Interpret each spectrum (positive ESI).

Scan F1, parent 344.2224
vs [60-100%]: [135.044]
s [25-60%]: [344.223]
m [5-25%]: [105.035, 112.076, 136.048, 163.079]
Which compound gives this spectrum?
The ion is C21H30NO3+. RT = 444 s.
Possible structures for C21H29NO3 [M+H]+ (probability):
Piperolein B, O=C(CCCCCCC=Cc1ccc2c(c1)OCO2)N1CCCCC1 (0.22)
O=C(CCCCCCCC=Cc1ccc2c(c1)OCO2)N1CCCC1 (0.03)
something else (0.75)

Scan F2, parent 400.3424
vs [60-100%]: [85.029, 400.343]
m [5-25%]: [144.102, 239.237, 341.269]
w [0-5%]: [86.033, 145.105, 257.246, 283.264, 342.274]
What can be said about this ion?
Peaks explained: 341.269 C20H37O4+, 144.102 C7H14NO2+, 85.029 C4H5O2+. The ion is C23H46NO4+. Likely class: Fatty Acyls. RT = 442 s

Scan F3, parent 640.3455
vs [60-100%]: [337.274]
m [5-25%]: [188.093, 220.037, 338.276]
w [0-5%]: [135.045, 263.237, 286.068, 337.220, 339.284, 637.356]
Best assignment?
The ion is C29H55NO12P+. Likely class: Glycerophospholipids. RT = 393 s

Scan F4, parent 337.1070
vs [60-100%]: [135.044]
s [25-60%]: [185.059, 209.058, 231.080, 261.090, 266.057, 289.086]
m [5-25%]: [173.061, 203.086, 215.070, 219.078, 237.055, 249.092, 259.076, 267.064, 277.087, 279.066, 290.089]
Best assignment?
Main product ions: 289.086 C19H13O3+, 261.090 C18H13O2+, 231.080 C17H11O+, 135.044 C8H7O2+. Neutral formula C20H18O6 ([M+H-H2O]+); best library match Sesamin, SMILES c1cc2c(cc1C1OCC3C(c4ccc5c(c4)OCO5)OCC13)OCO2. RT = 379 s

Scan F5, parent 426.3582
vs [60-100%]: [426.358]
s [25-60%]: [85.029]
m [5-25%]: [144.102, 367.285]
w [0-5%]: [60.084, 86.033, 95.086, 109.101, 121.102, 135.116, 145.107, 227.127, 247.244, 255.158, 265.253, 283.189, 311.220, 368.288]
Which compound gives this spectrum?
CAR 18:1, C25H47NO4, [M+H]+; acylcarnitine by its class-specific fragments. RT = 452 s

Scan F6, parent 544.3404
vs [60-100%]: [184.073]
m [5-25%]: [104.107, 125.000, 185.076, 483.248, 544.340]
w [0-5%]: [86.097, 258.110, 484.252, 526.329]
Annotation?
Lipid: LPC 20:4 (C28H50NO7P, [M+H]+). RT = 410 s

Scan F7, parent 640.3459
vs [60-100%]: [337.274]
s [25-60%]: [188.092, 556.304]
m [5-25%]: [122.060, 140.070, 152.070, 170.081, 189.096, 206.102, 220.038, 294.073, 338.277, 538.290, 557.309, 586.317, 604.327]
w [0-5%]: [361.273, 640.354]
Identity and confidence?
C29H55NO12P+; most likely C29H54NO12P as [M+H]+. No structure assigned. RT = 398 s.
Possible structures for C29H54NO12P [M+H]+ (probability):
CCCCCC=CCC=CCCCCCCCC(=O)OCC(O)COP(=O)(O)OCCNCC1(O)OCC(O)C(O)C1O (0.44)
CCCCCC=CCC=CCCCCCCCC(=O)OC(CO)COP(=O)(O)OCCNCC1(O)OCC(O)C(O)C1O (0.27)
Hexosyl LPE 18:2, CCCCCC=CCC=CCCCCCCCC(=O)OC(CO)COP(=O)(O)OCCNC1OC(CO)C(O)C(O)C1O (0.06)
something else (0.23)

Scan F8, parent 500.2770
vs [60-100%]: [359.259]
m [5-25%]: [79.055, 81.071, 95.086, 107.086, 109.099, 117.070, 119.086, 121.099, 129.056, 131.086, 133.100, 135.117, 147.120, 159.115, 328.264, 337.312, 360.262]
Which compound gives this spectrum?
Lipid: LPE 20:5 (C25H42NO7P, [M+H]+). Double-bond position and branching are not determined. RT = 386 s

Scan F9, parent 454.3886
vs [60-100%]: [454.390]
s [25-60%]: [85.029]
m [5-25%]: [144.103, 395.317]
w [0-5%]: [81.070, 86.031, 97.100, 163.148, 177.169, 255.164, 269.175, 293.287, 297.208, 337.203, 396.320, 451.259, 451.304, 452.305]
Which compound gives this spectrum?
acylcarnitine; CAR 20:1; C27H51NO4; [M+H]+. RT = 489 s

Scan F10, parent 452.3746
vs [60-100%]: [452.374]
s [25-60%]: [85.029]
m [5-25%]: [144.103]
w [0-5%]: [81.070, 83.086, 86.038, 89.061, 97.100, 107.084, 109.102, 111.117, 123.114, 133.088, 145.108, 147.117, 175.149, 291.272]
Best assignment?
Main product ions: 144.103 C7H14NO2+, 85.029 C4H5O2+, 83.086 C6H11+, 81.070 C6H9+. The ion is C27H50NO4+. RT = 465 s

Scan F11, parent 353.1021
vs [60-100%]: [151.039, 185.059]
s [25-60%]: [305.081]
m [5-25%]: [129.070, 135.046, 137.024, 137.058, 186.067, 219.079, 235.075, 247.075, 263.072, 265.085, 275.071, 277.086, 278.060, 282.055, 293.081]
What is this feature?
Fragment formulas: 185.059 C12H9O2+, 151.039 C8H7O3+. The ion is C20H17O6+. RT = 395 s

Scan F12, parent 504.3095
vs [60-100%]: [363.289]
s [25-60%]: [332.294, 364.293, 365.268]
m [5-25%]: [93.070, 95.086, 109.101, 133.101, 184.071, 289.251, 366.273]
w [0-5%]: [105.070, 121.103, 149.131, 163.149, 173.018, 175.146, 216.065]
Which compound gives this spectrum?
The ion is C25H47NO7P+. RT = 420 s

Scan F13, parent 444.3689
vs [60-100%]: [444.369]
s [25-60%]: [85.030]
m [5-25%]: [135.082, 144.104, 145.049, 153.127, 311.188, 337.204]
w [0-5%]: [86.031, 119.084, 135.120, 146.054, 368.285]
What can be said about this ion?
Unassigned. RT = 441 s

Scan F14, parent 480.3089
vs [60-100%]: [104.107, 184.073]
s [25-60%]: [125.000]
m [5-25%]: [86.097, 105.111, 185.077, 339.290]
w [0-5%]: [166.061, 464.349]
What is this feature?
The ion is C23H47NO7P+. RT = 430 s

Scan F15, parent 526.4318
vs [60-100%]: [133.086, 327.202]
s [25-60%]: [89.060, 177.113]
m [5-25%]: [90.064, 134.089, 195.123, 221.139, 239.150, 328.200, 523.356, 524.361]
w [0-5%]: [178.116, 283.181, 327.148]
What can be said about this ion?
Main product ions: 327.202 C14H31O8+, 239.150 C10H23O6+, 195.123 C8H19O5+. C27H60NO8+; most likely C27H56O8 as [M+NH4]+. No structure assigned. Likely class: Organooxygen compounds. RT = 488 s.
Possible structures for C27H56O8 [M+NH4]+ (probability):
CCCCCCCCCCCCCOCCOCCOCCOCCOCCOCCOCCO (0.19)
CCCCCCCCCCCC(C)OCCOCCOCCOCCOCCOCCOCCO (in silico) (0.10)
something else (0.71)

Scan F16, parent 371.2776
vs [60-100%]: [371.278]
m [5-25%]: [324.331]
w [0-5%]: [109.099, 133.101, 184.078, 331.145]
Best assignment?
Unassigned. RT = 451 s

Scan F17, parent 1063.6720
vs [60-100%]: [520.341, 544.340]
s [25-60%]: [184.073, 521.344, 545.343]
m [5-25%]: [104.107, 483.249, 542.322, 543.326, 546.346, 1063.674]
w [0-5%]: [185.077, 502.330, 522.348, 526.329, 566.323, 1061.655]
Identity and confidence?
Not annotated. RT = 410 s

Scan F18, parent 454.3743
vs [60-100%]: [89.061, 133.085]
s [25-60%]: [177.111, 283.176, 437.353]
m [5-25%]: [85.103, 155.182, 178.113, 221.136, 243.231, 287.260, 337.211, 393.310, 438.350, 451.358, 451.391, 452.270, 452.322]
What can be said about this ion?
No annotation. RT = 449 s

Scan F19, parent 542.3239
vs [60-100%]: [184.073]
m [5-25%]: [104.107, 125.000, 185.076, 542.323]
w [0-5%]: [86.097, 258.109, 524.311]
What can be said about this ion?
LPC 20:5, C28H48NO7P, [M+H]+; lysophosphatidylcholine by its class-specific fragments. Double-bond position and branching are not determined. RT = 392 s

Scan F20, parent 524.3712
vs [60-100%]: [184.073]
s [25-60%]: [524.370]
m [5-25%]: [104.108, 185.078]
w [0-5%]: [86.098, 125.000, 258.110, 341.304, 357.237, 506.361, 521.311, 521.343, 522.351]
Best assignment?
[M+H]+ of LPC 18:0, C26H54NO7P (rule-based lipid annotation). RT = 461 s

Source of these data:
Source given for the study: food metagenome
Instrument: maXis
Run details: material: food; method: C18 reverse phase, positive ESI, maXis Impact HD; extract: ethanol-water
Study: GFOP - Food - Plate1-26;28
Accession: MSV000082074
